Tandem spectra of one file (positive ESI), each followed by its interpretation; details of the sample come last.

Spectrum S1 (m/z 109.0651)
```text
> {79.055, 100} [C6H7+ (CH2O lost)]
> {81.034, 43} [C5H5O+ (C2H4 lost)]
> {81.070, 96} [C6H9+ (CO lost)]
> {91.055, 3}
> {94.042, 3}
> {95.050, 6} [C6H7O+ (CH2 lost)]
> {107.049, 2}
> {109.065, 22} [C7H9O+ (precursor)]
```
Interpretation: Composition C7H9O+; not identified further. RT 273 s.

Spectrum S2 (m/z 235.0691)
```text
> {74.024, 4} [C2H4NO2+]
> {79.055, 5} [C6H7+]
> {81.034, 3}
> {81.071, 3}
> {83.050, 3}
> {91.055, 5} [C7H7+]
> {93.070, 4} [C7H9+]
> {95.050, 8} [C6H7O+]
> {95.086, 4}
> {97.065, 4}
> {105.070, 3}
> {107.049, 3}
> {107.086, 3}
> {109.029, 3}
> {109.065, 3}
> {111.044, 6} [C6H7O2+]
> {113.060, 8} [C6H9O2+]
> {117.070, 3}
> {120.081, 52} [C8H10N+]
> {121.065, 5} [C8H9O+]
> {123.044, 4}
> {127.039, 14} [C6H7O3+]
> {145.065, 3}
> {146.060, 100} [C9H8NO+ (H4NNaO3 lost)]
> {149.060, 5} [C9H9O2+ (H3N2NaO2 lost)]
> {158.060, 3}
> {161.060, 3}
> {163.075, 4}
> {173.059, 3}
> {173.081, 3}
> {177.055, 4}
> {191.069, 7}
> {201.074, 6}
> {205.053, 3}
> {219.017, 3}
> {219.062, 7}
```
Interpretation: Composition C9H12N2NaO4+; not identified further. This ion alone may not settle the call. RT 230 s.

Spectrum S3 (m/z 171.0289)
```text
> {70.066, 3}
> {71.013, 26} [C3H3O2+]
> {83.013, 16} [C4H3O2+ (C3H4O3 lost)]
> {85.029, 2}
> {86.097, 3}
> {97.029, 29} [C5H5O2+ (C2H2O3 lost)]
> {99.008, 20} [C4H3O3+ (C3H4O2 lost)]
> {125.024, 28} [C6H5O3+ (CH2O2 lost)]
> {127.003, 3}
> {139.003, 2}
> {143.034, 100} [C6H7O4+ (CO lost)]
> {153.018, 43} [C7H5O4+ (H2O lost)]
> {171.029, 2} [C7H7O5+ (precursor)]
```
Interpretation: Composition C7H7O5+; not identified further. RT 233 s.
Structure candidates for C7H6O5 [M+H]+, most likely first: 2,5-dihydroxy-3-methoxycyclohexa-2,5-diene-1,4-dione, COC1=C(O)C(=O)C=C(O)C1=O, p=0.20; 1,7-dihydroxyhepta-1,6-diene-3,4,5-trione, O=C(C=CO)C(=O)C(=O)C=CO, p=0.11; COC1=C(O)C(=O)C(O)=CC1=O (in silico), p=0.04; other, p=0.65

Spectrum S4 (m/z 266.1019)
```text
> {70.066, 2} [C4H8N+]
> {83.050, 20} [C5H7O+]
> {85.065, 7} [C5H9O+]
> {86.061, 5} [C4H8NO+]
> {87.045, 14} [C4H7O2+]
> {95.013, 2} [C5H3O2+]
> {99.008, 2} [C4H3O3+]
> {105.070, 3} [C8H9+]
> {107.960, 9}
> {111.044, 25} [C6H7O2+]
> {113.060, 11} [C6H9O2+]
> {115.039, 26} [C5H7O3+]
> {115.076, 5} [C6H11O2+]
> {118.032, 8}
> {123.955, 3}
> {124.039, 7} [C6H6NO2+]
> {127.039, 6} [C6H7O3+]
> {136.062, 2}
> {136.076, 2} [C8H10NO+]
> {138.055, 3} [C7H8NO2+]
> {143.070, 7} [C7H11O3+]
> {144.065, 3} [C6H10NO3+]
> {146.060, 2} [C9H8NO+]
> {147.058, 6}
> {155.034, 4} [C7H7O4+]
> {156.065, 5} [C7H10NO3+]
> {164.071, 2} [C9H10NO2+]
> {184.061, 5} [C8H10NO4+ (C5H6O lost)]
> {196.960, 2}
> {202.070, 4}
> {206.081, 3} [C11H12NO3+ (C2H4O2 lost)]
> {229.001, 2}
> {247.013, 2}
> {248.058, 2}
> {248.092, 3} [C13H14NO4+ (H2O lost)]
> {266.102, 100} [C13H16NO5+ (precursor)]
```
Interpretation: Ion C13H16NO5+; neutral C13H15NO5, RDBE 7; structure open. RT 236 s.

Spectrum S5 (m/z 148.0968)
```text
> {70.066, 29} [C4H8N+ (C2H6O3 lost)]
> {71.050, 5} [C4H7O+ (C2H7NO2 lost)]
> {71.074, 22}
> {73.065, 31} [C4H9O+ (C2H5NO2 lost)]
> {76.040, 6} [C2H6NO2+ (C4H8O lost)]
> {84.045, 17} [C4H6NO+ (C2H8O2 lost)]
> {88.040, 2}
> {88.076, 92} [C4H10NO+ (C2H4O2 lost)]
> {102.055, 4}
> {106.087, 100} [C4H12NO2+ (C2H2O lost)]
> {130.050, 3}
> {130.086, 5} [C6H12NO2+ (H2O lost)]
> {148.097, 6} [C6H14NO3+ (precursor)]
```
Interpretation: Composition C6H14NO3+; not identified further. RT 236 s.

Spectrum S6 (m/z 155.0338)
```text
> {70.066, 2}
> {71.050, 12} [C4H7O+ (C3O3 lost)]
> {81.034, 16} [C5H5O+ (C2H2O3 lost)]
> {85.065, 2}
> {95.050, 3}
> {97.029, 3}
> {97.065, 6}
> {99.008, 61} [C4H3O3+ (C3H4O lost)]
> {99.044, 6} [C5H7O2+ (C2O2 lost)]
> {109.029, 15} [C6H5O2+ (CH2O2 lost)]
> {117.018, 8} [C4H5O4+ (C3H2 lost)]
> {127.039, 100} [C6H7O3+ (CO lost)]
> {127.087, 3}
> {137.023, 27} [C7H5O3+ (H2O lost)]
> {155.034, 10} [C7H7O4+ (precursor)]
```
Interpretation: Composition C7H7O4+; not identified further. RT 231 s.
Structure candidates for C7H8O5 [M+H-H2O]+, most likely first: 4-(3-hydroxyprop-2-enoxy)-4-oxobut-2-enoic acid, O=C(O)C=CC(=O)OCC=CO, p=0.16; 4-(1-hydroxyprop-2-enoxy)-4-oxobut-2-enoic acid, C=CC(O)OC(=O)C=CC(=O)O, p=0.04; 4-oxo-4-(2-oxopropoxy)but-2-enoic acid, CC(=O)COC(=O)C=CC(=O)O, p=0.04; 5-Methylmaleylacetate, CC(C(=O)O)C(=O)C=CC(=O)O, p=0.03; other, p=0.73

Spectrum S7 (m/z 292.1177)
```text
> {70.066, 7} [C4H8N+]
> {72.045, 12} [C3H6NO+]
> {72.081, 17} [C4H10N+]
> {84.045, 21} [C4H6NO+]
> {85.029, 7} [C4H5O2+]
> {86.061, 7} [C4H8NO+]
> {87.045, 25} [C4H7O2+]
> {91.055, 16} [C7H7+]
> {96.045, 14} [C5H6NO+]
> {97.029, 17} [C5H5O2+]
> {98.061, 20} [C5H8NO+]
> {99.044, 13} [C5H7O2+]
> {101.060, 100} [C5H9O2+]
> {103.055, 8} [C8H7+]
> {112.040, 17} [C5H6NO2+]
> {114.055, 11} [C5H8NO2+]
> {120.081, 10} [C8H10N+]
> {124.040, 7} [C6H6NO2+]
> {126.055, 10} [C6H8NO2+]
> {130.050, 7} [C5H8NO3+]
> {132.066, 23} [C5H10NO3+]
> {144.066, 11} [C6H10NO3+]
> {150.055, 10} [C8H8NO2+]
> {154.087, 8} [C8H12NO2+]
> {156.065, 11} [C7H10NO3+]
> {158.081, 11} [C7H12NO3+]
> {182.081, 11} [C9H12NO3+]
> {200.091, 14}
> {210.077, 8} [C10H12NO4+ (C5H6O lost)]
> {218.103, 49}
> {228.106, 13}
> {232.097, 7} [C13H14NO3+ (C2H4O2 lost)]
> {232.118, 27}
> {246.113, 7} [C14H16NO3+ (CH2O2 lost)]
> {274.129, 16}
> {292.117, 42} [C15H18NO5+ (precursor)]
```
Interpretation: Best ion formula, uncertain: C15H18NO5+. RT 266 s.

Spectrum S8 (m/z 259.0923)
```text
> {70.066, 3}
> {84.045, 100} [C4H6NO+]
> {85.048, 57}
> {86.097, 77} [C5H12N+]
> {87.056, 7} [C3H7N2O+]
> {88.040, 5} [C3H6NO2+]
> {90.056, 3}
> {98.061, 3}
> {99.044, 4}
> {102.055, 27} [C4H8NO2+]
> {103.059, 4}
> {118.066, 2}
> {130.050, 34} [C5H8NO3+]
> {131.053, 25}
> {143.118, 19} [C7H15N2O+]
> {145.076, 9} [C9H9N2+]
> {147.076, 54} [C5H11N2O3+]
> {148.060, 11} [C5H10NO4+]
> {149.064, 10}
> {155.060, 9}
> {157.063, 4}
> {168.086, 3}
> {171.079, 3}
> {171.113, 7} [C8H15N2O2+ (C2O4 lost)]
> {172.087, 43}
> {183.113, 11}
> {196.081, 5}
> {200.082, 30}
> {214.055, 3}
> {214.090, 3}
> {215.139, 5}
> {224.076, 2}
> {228.077, 5}
> {232.108, 28}
> {242.085, 20}
> {243.134, 4}
```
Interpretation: Composition C10H15N2O6+; not identified further. RT 227 s.

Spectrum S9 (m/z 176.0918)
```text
> {70.066, 6} [C4H8N+]
> {71.013, 4}
> {72.045, 5} [C3H6NO+]
> {72.081, 4} [C4H10N+]
> {74.061, 6} [C3H8NO+]
> {75.045, 3}
> {84.045, 12} [C4H6NO+ (C3H8O3 lost)]
> {86.061, 42} [C4H8NO+ (C3H6O3 lost)]
> {87.045, 82} [C4H7O2+ (C3H7NO2 lost)]
> {88.040, 4}
> {88.048, 7}
> {90.056, 3}
> {98.060, 19} [C5H8NO+ (C2H6O3 lost)]
> {100.076, 5} [C5H10NO+ (C2H4O3 lost)]
> {102.055, 33} [C4H8NO2+ (C3H6O2 lost)]
> {103.039, 4} [C4H7O3+ (C3H7NO lost)]
> {104.035, 4}
> {104.043, 5}
> {104.071, 4} [C4H10NO2+ (C3H4O2 lost)]
> {106.050, 5} [C3H8NO3+ (C4H6O lost)]
> {108.045, 23} [C6H6NO+ (CH8O3 lost)]
> {114.055, 3}
> {115.039, 3}
> {116.043, 6}
> {116.071, 100} [C5H10NO2+ (C2H4O2 lost)]
> {126.055, 7} [C6H8NO2+ (CH6O2 lost)]
> {130.065, 17}
> {130.086, 13} [C6H12NO2+ (CH2O2 lost)]
> {134.081, 4}
> {140.071, 24} [C7H10NO2+ (2 H2O lost)]
> {144.066, 38} [C6H10NO3+ (CH4O lost)]
> {146.081, 4}
> {148.076, 3}
> {158.061, 7}
> {158.081, 12} [C7H12NO3+ (H2O lost)]
> {176.092, 17} [C7H14NO4+ (precursor)]
```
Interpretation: Likely formula C7H13NO4 ([M+H]+, ion C7H14NO4+). RT 279 s.

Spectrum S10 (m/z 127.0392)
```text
> {71.050, 13}
> {79.055, 4}
> {81.034, 61} [C5H5O+ (CH2O2 lost)]
> {81.070, 9}
> {83.013, 2} [C4H3O2+ (C2H4O lost)]
> {85.051, 2}
> {91.055, 3}
> {99.045, 7} [C5H7O2+ (CO lost)]
> {109.029, 100} [C6H5O2+ (H2O lost)]
> {109.065, 3}
> {127.039, 24} [C6H7O3+ (precursor)]
```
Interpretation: Level 3: related to the [M+H]+ ion of Terrein, CCCC1CC(=O)C(=O)C1=O, with -C2H4 (-28.0313 Da). 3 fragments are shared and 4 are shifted. That gives C6H6O3 ([M+H]+). Treat the relationship as a lead only. RT 294 s.

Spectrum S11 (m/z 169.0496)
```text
> {70.066, 4}
> {81.034, 3}
> {85.029, 47} [C4H5O2+ (C4H4O2 lost)]
> {109.029, 2}
> {111.044, 3}
> {113.024, 100} [C5H5O3+ (C3H4O lost)]
> {131.034, 16} [C5H7O4+ (C3H2 lost)]
> {141.018, 14} [C6H5O4+ (C2H4 lost)]
> {141.055, 19} [C7H9O3+ (CO lost)]
> {169.049, 6} [C8H9O4+ (precursor)]
```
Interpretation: Composition C8H9O4+; not identified further. RT 273 s.

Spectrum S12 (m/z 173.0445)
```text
> {70.066, 16}
> {71.050, 13} [C4H7O+]
> {72.082, 4}
> {73.029, 9} [C3H5O2+]
> {83.013, 36} [C4H3O2+ (C3H6O3 lost)]
> {83.050, 34} [C5H7O+ (C2H2O4 lost)]
> {84.045, 9}
> {85.029, 9} [C4H5O2+ (C3H4O3 lost)]
> {87.008, 5} [C3H3O3+ (C4H6O2 lost)]
> {87.045, 100} [C4H7O2+ (C3H2O3 lost)]
> {91.055, 7}
> {97.029, 67} [C5H5O2+ (C2H4O3 lost)]
> {99.008, 6} [C4H3O3+ (C3H6O2 lost)]
> {99.045, 8} [C5H7O2+ (C2H2O3 lost)]
> {101.024, 9} [C4H5O3+ (C3H4O2 lost)]
> {101.060, 11} [C5H9O2+ (C2O3 lost)]
> {103.039, 6} [C4H7O3+ (C3H2O2 lost)]
> {105.070, 4}
> {111.008, 7} [C5H3O3+ (C2H6O2 lost)]
> {111.044, 70} [C6H7O2+ (CH2O3 lost)]
> {112.076, 7}
> {115.039, 97} [C5H7O3+ (C2H2O2 lost)]
> {119.086, 5}
> {125.024, 7} [C6H5O3+ (CH4O2 lost)]
> {127.040, 6} [C6H7O3+ (CH2O2 lost)]
> {129.018, 10} [C5H5O4+ (C2H4O lost)]
> {129.055, 20} [C6H9O3+ (CO2 lost)]
> {129.075, 7}
> {131.069, 4}
> {133.050, 8}
> {139.003, 7}
> {139.039, 4}
> {142.989, 16}
> {147.045, 5}
> {147.064, 11}
> {157.050, 12}
```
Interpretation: C7H9O5+ fits the precursor and fragments; [M+H]+ of C7H8O5. Structure not assigned. RT 252 s.

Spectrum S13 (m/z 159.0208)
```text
> {71.050, 5} [C4H7O+ (C3HClO lost)]
> {72.081, 4}
> {75.000, 4}
> {77.039, 4}
> {79.055, 28} [C6H7+ (CHClO2 lost)]
> {81.034, 12} [C5H5O+ (C2H3ClO lost)]
> {83.050, 2}
> {85.029, 8} [C4H5O2+ (C3H3Cl lost)]
> {95.050, 100} [C6H7O+ (CHClO lost)]
> {96.057, 3}
> {97.029, 3}
> {99.044, 12} [C5H7O2+ (C2HCl lost)]
> {103.031, 6} [C5H8Cl+ (C2O2 lost)]
> {105.034, 12} [C7H5O+ (H3ClO lost)]
> {113.006, 2}
> {113.016, 18} [C6H6Cl+ (CH2O2 lost)]
> {113.024, 3}
> {113.060, 6}
> {114.092, 3}
> {123.044, 81} [C7H7O2+ (HCl lost)]
> {124.052, 87} [C7H8O2+•]
> {131.026, 20} [C6H8ClO+ (CO lost)]
> {141.000, 3}
> {141.010, 17} [C7H6ClO+ (H2O lost)]
> {141.055, 8}
> {159.021, 100} [C7H8ClO2+ (precursor)]
```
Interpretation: Likely formula C7H7ClO2 ([M+H]+, ion C7H8ClO2+). RT 288 s.

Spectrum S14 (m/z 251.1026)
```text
> {81.070, 2}
> {85.040, 3}
> {87.056, 13} [C3H7N2O+]
> {88.040, 8} [C3H6NO2+]
> {91.055, 10} [C7H7+]
> {95.050, 2}
> {95.086, 2}
> {99.056, 5} [C4H7N2O+]
> {102.055, 2}
> {105.037, 5}
> {105.070, 3}
> {107.050, 62} [C7H7O+]
> {111.044, 2}
> {119.049, 11} [C8H7O+]
> {121.066, 4}
> {127.050, 4} [C5H7N2O2+]
> {133.065, 2}
> {135.068, 3}
> {136.076, 100} [C8H10NO+]
> {145.061, 21} [C5H9N2O3+]
> {146.060, 33} [C9H8NO+]
> {146.096, 11} [C10H12N+]
> {147.044, 3}
> {152.071, 4} [C8H10NO2+ (C4H5NO2 lost)]
> {160.076, 16} [C10H10NO+ (C2H5NO3 lost)]
> {176.071, 5} [C10H10NO2+ (C2H5NO2 lost)]
> {178.086, 19} [C10H12NO2+ (C2H3NO2 lost)]
> {205.097, 6} [C11H13N2O2+ (CH2O2 lost)]
> {206.118, 12}
> {223.108, 52} [C11H15N2O3+ (CO lost)]
> {233.094, 3}
> {233.129, 9}
> {251.103, 52} [C12H15N2O4+ (precursor)]
```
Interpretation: Likely formula C12H14N2O4 ([M+H]+, ion C12H15N2O4+). RT 279 s.
Structure candidates, most likely first: Cyclo-(D-seryl-tyrosyl), O=C1NC(Cc2ccc(O)cc2)C(=O)NC1CO as [M+H]+, p=0.46; Ser-Tyr, NC(CO)C(=O)NC(Cc1ccc(O)cc1)C(=O)O as [M+H-H2O]+, p=0.05; other, p=0.49

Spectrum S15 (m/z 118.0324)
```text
> {72.081, 5}
> {73.011, 8} [C3H5S+ (CH3NO lost)]
> {90.038, 100} [C3H8NS+ (CO lost)]
> {100.022, 17} [C4H6NS+ (H2O lost)]
> {101.006, 4} [C4H5OS+ (NH3 lost)]
> {118.032, 9} [C4H8NOS+ (precursor)]
```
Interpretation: Likely formula C4H7NOS ([M+H]+, ion C4H8NOS+). RT 259 s.
Structure candidates, most likely first: homocysteine thiolactone, NC1CCSC1=O as [M+H]+, p=0.11; Homocysteine, NC(CCS)C(=O)O as [M+H-H2O]+, p=0.04; other, p=0.85

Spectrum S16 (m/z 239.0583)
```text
> {73.011, 3}
> {74.991, 8} [C2H3OS+]
> {77.006, 4}
> {85.029, 10} [C4H5O2+]
> {87.045, 26} [C4H7O2+]
> {91.022, 2}
> {93.001, 3}
> {99.045, 9} [C5H7O2+]
> {101.006, 3}
> {102.985, 7} [C3H3O2S+]
> {103.039, 19} [C4H7O3+]
> {105.037, 11} [C4H9OS+]
> {107.017, 4}
> {111.044, 2}
> {117.001, 6} [C4H5O2S+]
> {119.016, 15} [C4H7O2S+]
> {135.011, 100} [C4H7O3S+]
> {179.037, 2}
> {221.047, 4}
> {239.055, 4}
```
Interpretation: Likely formula C8H14O6S ([M+H]+, ion C8H15O6S+). RT 260 s.
Structure candidates for C8H14O6S [M+H]+, most likely first: COC(=O)C(O)CSCC(O)C(=O)OC (in silico), p=0.19; other, p=0.81

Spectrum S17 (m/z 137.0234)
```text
> {79.055, 6}
> {81.034, 100} [C5H5O+ (C2O2 lost)]
> {81.070, 10}
> {91.055, 29}
> {92.058, 2}
> {93.070, 4}
> {95.050, 4}
> {109.029, 40} [C6H5O2+ (CO lost)]
> {109.065, 9}
> {119.049, 12}
> {121.029, 2}
> {122.036, 3}
> {127.039, 49}
> {137.023, 44} [C7H5O3+ (precursor)]
```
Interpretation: Composition C7H5O3+; not identified further. RT 274 s.

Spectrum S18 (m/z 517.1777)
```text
> {84.045, 100} [C4H6NO+]
> {102.055, 7} [C4H8NO2+]
> {129.066, 3}
> {130.050, 49} [C5H8NO3+]
> {148.060, 20} [C5H10NO4+]
> {167.082, 4} [C8H11N2O2+]
> {195.076, 8} [C9H11N2O3+]
> {213.087, 7} [C9H13N2O4+]
> {223.071, 4}
> {241.082, 51} [C10H13N2O5+]
> {259.092, 81} [C10H15N2O6+]
```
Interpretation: Composition C20H29N4O12+; not identified further. RT 235 s.

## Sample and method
Study organism: Streptomyces
MS platform: Q Exactive
Study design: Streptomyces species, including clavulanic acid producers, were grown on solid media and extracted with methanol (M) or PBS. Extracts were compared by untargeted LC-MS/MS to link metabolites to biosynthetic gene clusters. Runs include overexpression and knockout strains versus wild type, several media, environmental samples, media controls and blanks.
Extract: methanol
Genotype: wild type
Study: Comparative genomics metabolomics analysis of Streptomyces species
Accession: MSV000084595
